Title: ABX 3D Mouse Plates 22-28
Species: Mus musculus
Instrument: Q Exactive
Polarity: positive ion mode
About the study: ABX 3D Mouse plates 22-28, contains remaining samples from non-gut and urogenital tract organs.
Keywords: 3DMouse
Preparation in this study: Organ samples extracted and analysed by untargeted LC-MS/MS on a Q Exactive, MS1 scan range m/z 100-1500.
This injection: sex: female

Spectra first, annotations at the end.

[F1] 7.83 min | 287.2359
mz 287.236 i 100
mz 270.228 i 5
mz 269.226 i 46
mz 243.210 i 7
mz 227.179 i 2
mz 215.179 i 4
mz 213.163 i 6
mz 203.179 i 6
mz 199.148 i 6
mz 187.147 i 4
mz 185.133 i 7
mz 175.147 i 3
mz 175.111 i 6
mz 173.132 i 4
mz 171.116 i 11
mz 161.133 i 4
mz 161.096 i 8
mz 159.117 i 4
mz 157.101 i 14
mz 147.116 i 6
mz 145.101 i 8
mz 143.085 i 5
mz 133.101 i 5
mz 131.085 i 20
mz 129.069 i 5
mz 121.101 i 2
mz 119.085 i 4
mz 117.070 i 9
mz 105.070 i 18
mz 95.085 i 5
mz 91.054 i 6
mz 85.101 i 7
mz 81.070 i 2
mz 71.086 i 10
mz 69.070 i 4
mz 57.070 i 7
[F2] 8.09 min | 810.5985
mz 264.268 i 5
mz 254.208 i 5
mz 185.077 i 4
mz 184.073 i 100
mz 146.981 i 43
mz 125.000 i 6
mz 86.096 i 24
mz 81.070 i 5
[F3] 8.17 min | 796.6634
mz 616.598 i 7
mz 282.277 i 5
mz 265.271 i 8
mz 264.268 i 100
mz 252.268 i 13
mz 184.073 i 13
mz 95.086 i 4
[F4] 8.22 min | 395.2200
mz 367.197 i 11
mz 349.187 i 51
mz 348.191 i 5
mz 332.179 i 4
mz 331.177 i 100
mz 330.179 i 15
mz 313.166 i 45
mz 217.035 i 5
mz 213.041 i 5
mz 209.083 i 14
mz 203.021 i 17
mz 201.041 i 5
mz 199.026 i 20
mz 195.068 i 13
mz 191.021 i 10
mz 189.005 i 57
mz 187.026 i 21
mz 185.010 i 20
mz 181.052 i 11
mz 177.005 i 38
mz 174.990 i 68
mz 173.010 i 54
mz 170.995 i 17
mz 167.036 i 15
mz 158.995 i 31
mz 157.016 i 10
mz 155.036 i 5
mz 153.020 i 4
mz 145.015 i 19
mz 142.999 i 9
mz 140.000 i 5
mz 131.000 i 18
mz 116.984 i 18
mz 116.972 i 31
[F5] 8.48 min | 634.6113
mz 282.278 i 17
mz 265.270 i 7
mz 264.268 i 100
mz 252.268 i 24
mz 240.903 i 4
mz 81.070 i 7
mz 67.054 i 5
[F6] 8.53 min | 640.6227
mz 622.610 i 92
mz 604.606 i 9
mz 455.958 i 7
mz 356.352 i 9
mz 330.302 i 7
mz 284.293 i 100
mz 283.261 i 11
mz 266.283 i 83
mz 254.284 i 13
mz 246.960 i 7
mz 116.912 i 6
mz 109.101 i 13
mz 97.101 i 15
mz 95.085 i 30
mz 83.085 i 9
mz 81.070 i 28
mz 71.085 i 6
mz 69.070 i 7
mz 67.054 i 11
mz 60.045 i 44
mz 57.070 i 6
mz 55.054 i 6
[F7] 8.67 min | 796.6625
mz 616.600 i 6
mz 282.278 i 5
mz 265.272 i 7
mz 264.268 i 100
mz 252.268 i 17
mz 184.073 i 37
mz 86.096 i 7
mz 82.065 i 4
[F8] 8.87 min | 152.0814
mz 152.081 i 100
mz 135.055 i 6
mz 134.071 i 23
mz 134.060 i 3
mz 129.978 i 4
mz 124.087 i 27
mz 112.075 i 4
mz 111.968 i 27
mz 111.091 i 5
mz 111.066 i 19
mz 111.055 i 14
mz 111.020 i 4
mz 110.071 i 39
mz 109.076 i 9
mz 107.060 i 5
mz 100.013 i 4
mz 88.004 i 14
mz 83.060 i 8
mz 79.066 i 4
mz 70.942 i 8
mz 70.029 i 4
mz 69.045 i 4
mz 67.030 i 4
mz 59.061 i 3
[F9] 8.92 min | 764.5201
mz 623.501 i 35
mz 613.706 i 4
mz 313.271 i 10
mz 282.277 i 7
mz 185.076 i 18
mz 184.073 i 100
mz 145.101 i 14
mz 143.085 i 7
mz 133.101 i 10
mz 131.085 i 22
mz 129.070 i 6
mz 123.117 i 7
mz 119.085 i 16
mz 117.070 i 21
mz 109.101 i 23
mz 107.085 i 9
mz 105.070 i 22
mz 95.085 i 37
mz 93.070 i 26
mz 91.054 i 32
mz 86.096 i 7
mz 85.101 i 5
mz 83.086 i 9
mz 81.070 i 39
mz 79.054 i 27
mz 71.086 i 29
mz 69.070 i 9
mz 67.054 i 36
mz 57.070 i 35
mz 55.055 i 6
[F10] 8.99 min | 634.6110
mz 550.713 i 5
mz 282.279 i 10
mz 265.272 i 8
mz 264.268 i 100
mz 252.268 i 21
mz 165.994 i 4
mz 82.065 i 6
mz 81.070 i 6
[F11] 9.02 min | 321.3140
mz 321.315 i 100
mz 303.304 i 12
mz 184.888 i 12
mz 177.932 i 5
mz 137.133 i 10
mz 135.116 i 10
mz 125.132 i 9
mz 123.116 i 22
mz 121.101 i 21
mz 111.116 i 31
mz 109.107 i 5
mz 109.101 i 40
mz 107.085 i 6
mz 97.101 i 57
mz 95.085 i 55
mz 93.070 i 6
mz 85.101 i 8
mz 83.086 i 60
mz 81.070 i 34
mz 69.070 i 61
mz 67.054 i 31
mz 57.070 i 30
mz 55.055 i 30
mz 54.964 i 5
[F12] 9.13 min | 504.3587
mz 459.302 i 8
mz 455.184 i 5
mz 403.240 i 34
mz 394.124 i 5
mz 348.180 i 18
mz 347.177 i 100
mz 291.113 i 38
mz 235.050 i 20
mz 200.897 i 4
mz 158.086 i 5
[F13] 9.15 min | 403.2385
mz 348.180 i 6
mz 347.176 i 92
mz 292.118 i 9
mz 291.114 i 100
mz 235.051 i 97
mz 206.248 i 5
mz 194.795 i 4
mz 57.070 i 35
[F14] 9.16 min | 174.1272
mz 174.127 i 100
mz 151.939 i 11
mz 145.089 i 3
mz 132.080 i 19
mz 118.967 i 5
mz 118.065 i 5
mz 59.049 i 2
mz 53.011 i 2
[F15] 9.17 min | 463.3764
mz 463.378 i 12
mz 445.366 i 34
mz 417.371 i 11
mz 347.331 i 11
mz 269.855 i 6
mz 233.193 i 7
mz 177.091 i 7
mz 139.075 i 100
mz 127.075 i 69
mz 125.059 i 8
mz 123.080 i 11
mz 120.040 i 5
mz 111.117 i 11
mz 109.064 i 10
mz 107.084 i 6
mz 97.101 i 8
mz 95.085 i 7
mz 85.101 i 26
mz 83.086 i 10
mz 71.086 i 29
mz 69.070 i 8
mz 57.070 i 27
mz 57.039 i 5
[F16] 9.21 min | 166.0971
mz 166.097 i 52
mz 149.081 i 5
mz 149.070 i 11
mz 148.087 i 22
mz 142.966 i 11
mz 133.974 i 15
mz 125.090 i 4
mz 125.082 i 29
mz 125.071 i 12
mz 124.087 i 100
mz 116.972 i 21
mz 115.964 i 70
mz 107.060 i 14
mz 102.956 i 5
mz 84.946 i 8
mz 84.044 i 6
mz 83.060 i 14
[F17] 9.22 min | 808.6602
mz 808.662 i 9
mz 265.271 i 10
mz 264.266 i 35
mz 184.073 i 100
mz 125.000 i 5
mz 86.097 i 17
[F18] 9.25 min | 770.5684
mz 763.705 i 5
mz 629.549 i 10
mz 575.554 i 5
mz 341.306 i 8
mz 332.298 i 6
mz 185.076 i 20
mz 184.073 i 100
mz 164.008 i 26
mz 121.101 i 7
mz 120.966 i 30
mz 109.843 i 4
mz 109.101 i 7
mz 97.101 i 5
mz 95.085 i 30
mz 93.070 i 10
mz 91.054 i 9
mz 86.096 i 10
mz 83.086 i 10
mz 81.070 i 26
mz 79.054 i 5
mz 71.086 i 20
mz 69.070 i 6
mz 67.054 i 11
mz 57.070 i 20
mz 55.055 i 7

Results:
F1 (287.2359): Ion formula C20H31O+; adduct and structure open.
Peaks: 57.070: C4H9+ | 69.070: C5H9+ | 71.086: C5H11+ | 81.070: C6H9+ | 85.101: C6H13+ | 91.054: C7H7+ | 95.085: C7H11+ | 105.070: C8H9+ | 117.070: C9H9+ | 119.085: C9H11+ | 121.101: C9H13+ | 129.069: C10H9+ | 131.085: C10H11+ | 133.101: C10H13+ | 143.085: C11H11+ | 145.101: C11H13+ | 147.116: C11H15+ | 157.101: C12H13+ | 159.117: C12H15+ | 161.096: C11H13O+ | 161.133: C12H17+ | 171.116: C13H15+ | 173.132: C13H17+ | 175.111: C12H15O+ | 175.147: C13H19+ | 185.133: C14H17+ | 187.147: C14H19+ | 199.148: C15H19+ loss of C5H12O | 203.179: C15H23+ loss of C5H8O | 213.163: C16H21+ loss of C4H10O | 215.179: C16H23+ loss of C4H8O | 227.179: C17H23+ loss of C3H8O | 243.210: C18H27+ loss of C2H4O | 269.226: C20H29+ loss of H2O | 287.236: C20H31O+ (precursor)
F2 (810.5985): Likely formula C46H84NO8P ([M+H]+, ion C46H85NO8P+).
Peaks: 81.070: C6H9+ | 86.096: C5H12N+ | 125.000: C2H6O4P+ | 184.073: C5H15NO4P+ | 264.268: C18H34N+
F3 (796.6634): Fragments are those of a hexosylceramide. Mass fits HexCer 18:1;O2/23:1, C47H89NO8, as [M+H]+.
Peaks: 95.086: C7H11+ | 252.268: C17H34N+ | 264.268: C18H34N+
F4 (395.2200): Not annotated.
F5 (634.6113): Lipid: Cer 18:1;O2/23:1 (C41H79NO3, [M+H]+). Double-bond positions are not determined.
Peaks: 67.054: C5H7+ | 81.070: C6H9+ | 252.268: C17H34N+ | 264.268: C18H34N+ | 282.278: C18H36NO+
F6 (640.6227): Likely formula C40H81NO4 ([M+H]+, ion C40H82NO4+).
Peaks: 55.054: C4H7+ | 57.070: C4H9+ | 60.045: C2H6NO+ | 67.054: C5H7+ | 69.070: C5H9+ | 71.085: C5H11+ | 81.070: C6H9+ | 83.085: C6H11+ | 95.085: C7H11+ | 97.101: C7H13+ | 109.101: C8H13+ | 254.284: C17H36N+ | 266.283: C18H36N+ | 283.261: C18H35O2+ | 284.293: C18H38NO+ | 356.352: C22H46NO2+ | 622.610: C40H80NO3+ loss of H2O
F7 (796.6625): Lipid: HexCer 18:1;O2/23:1 (C47H89NO8, [M+H]+).
Peaks: 82.065: C5H8N+ | 252.268: C17H34N+ | 264.268: C18H34N+ | 282.278: C18H36NO+ | 616.600: C41H78NO2+
F8 (152.0814): Ion formula C7H10N3O+; adduct and structure open.
Peaks: 59.061: C2H7N2+ loss of C5H3NO | 67.030: C3H3N2+ loss of C4H7NO | 69.045: C3H5N2+ loss of C4H5NO | 70.029: C3H4NO+ loss of C4H6N2 | 83.060: C4H7N2+ loss of C3H3NO | 107.060: C6H7N2+ loss of CH3NO | 109.076: C6H9N2+ loss of HNCO | 110.071: C5H8N3+ loss of C2H2O | 111.055: C5H7N2O+ loss of C2H3N | 112.075: C6H10NO+ loss of CN2 | 124.087: C6H10N3+ loss of CO | 134.071: C7H8N3+ loss of H2O | 135.055: C7H7N2O+ loss of NH3 | 152.081: C7H10N3O+ (precursor)
F9 (764.5201): Ion formula C43H75NO8P+; adduct and structure open.
Peaks: 55.055: C4H7+ | 57.070: C4H9+ | 67.054: C5H7+ | 69.070: C5H9+ | 71.086: C5H11+ | 79.054: C6H7+ | 81.070: C6H9+ | 83.086: C6H11+ | 85.101: C6H13+ | 86.096: C5H12N+ | 91.054: C7H7+ | 93.070: C7H9+ | 95.085: C7H11+ | 105.070: C8H9+ | 107.085: C8H11+ | 109.101: C8H13+ | 117.070: C9H9+ | 119.085: C9H11+ | 123.117: C9H15+ | 129.070: C10H9+ | 131.085: C10H11+ | 133.101: C10H13+ | 143.085: C11H11+ | 145.101: C11H13+ | 184.073: C5H15NO4P+ | 623.501: C41H67O4+
F10 (634.6110): Head-group and chain ions give ceramide: Cer 18:1;O2/23:1, C41H79NO3, [M+H]+. Double-bond positions are not determined.
Peaks: 81.070: C6H9+ | 82.065: C5H8N+ | 252.268: C17H34N+ | 264.268: C18H34N+ | 282.279: C18H36NO+
F11 (321.3140): Ion formula C22H41O+; adduct and structure open.
Peaks: 55.055: C4H7+ | 57.070: C4H9+ | 67.054: C5H7+ | 69.070: C5H9+ | 81.070: C6H9+ | 83.086: C6H11+ | 85.101: C6H13+ | 93.070: C7H9+ | 95.085: C7H11+ | 97.101: C7H13+ | 107.085: C8H11+ | 109.101: C8H13+ | 111.116: C8H15+ | 121.101: C9H13+ | 123.116: C9H15+ | 125.132: C9H17+ | 135.116: C10H15+ | 137.133: C10H17+ | 303.304: C22H39+ loss of H2O | 321.315: C22H41O+ (precursor)
F12 (504.3587): Unknown.
F13 (403.2385): Likely formula C24H35O3P ([M+H]+, ion C24H36O3P+).
Chance of each structure for C24H35O3P [M+H]+: 0.12 CC(C)(C)c1ccc(OP(O)Oc2ccc(C(C)(C)C)cc2C(C)(C)C)cc1 | 0.09 CC(C)(C)c1ccc(OP(O)Oc2ccccc2C(C)(C)C)c(C(C)(C)C)c1 | 0.04 CCCCOP(Oc1ccc(C(C)(C)C)cc1)Oc1ccc(C(C)(C)C)cc1 (in silico) | 0.75 something else
Peaks: 57.070: C4H9+ | 235.051: C12H12O3P+ | 291.114: C16H20O3P+ | 347.176: C20H28O3P+ loss of C4H8
F14 (174.1272): Ion formula C12H16N+; adduct and structure open.
Peaks: 118.065: C8H8N+ loss of C4H8 | 132.080: C9H10N+ loss of C3H6 | 145.089: C10H11N+• | 174.127: C12H16N+ (precursor)
F15 (463.3764): Ion formula C29H51O4+; adduct and structure open.
Peaks: 57.070: C4H9+ | 69.070: C5H9+ | 71.086: C5H11+ | 83.086: C6H11+ | 85.101: C6H13+ | 95.085: C7H11+ | 97.101: C7H13+ | 109.064: C7H9O+ | 111.117: C8H15+ | 123.080: C8H11O+ | 125.059: C7H9O2+ | 127.075: C7H11O2+ | 139.075: C8H11O2+ | 177.091: C11H13O2+ | 347.331: C24H43O+ | 417.371: C28H49O2+ loss of CH2O2 | 445.366: C29H49O3+ loss of H2O | 463.378: C29H51O4+ (precursor)
F16 (166.0971): Likely formula C8H11N3O ([M+H]+, ion C8H12N3O+).
Peaks: 83.060: C4H7N2+ loss of C4H5NO | 84.044: C4H6NO+ loss of C4H6N2 | 107.060: C6H7N2+ loss of C2H5NO | 124.087: C6H10N3+ loss of C2H2O | 125.071: C6H9N2O+ loss of C2H3N | 148.087: C8H10N3+ loss of H2O | 149.070: C8H9N2O+ loss of NH3 | 166.097: C8H12N3O+ (precursor)
F17 (808.6602): HexCer 18:1;O2/24:2, C48H89NO8, [M+H]+; hexosylceramide by its class-specific fragments.
F18 (770.5684): Ion formula C43H81NO8P+; adduct and structure open.
Peaks: 55.055: C4H7+ | 57.070: C4H9+ | 67.054: C5H7+ | 69.070: C5H9+ | 71.086: C5H11+ | 79.054: C6H7+ | 81.070: C6H9+ | 83.086: C6H11+ | 86.096: C5H12N+ | 91.054: C7H7+ | 93.070: C7H9+ | 95.085: C7H11+ | 97.101: C7H13+ | 109.101: C8H13+ | 121.101: C9H13+ | 184.073: C5H15NO4P+ | 575.554: C42H71+ | 629.549: C41H73O4+
